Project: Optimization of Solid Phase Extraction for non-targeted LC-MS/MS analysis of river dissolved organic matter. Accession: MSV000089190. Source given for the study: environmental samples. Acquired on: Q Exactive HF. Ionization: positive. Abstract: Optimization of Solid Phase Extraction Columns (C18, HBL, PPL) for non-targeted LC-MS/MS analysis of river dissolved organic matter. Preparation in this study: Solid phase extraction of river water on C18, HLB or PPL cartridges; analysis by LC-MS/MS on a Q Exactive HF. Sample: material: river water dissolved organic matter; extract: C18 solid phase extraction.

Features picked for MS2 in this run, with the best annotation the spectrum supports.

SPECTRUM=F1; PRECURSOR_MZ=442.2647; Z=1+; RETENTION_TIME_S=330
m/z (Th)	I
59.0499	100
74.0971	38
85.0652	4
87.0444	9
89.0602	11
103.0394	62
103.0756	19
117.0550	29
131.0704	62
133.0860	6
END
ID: Assigned ions: 103.0394 C4H7O3+, 59.0499 C3H7O+. Ion formula C19H40NO10+; adduct and structure open. Likely class: Carboxylic acids and derivatives. Confidence 0.95.

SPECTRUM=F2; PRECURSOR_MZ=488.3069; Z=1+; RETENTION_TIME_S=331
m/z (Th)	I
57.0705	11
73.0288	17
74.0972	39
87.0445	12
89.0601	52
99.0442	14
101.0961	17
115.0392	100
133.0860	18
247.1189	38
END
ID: Ion formula C21H46NO11+; adduct and structure open. Confidence 0.96.

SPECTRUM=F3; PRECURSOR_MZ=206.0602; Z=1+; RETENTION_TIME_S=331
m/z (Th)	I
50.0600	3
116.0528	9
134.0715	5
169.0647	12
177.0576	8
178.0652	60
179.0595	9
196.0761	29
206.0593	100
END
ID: Ion formula C14H8NO+; adduct and structure open. Confidence 0.96.
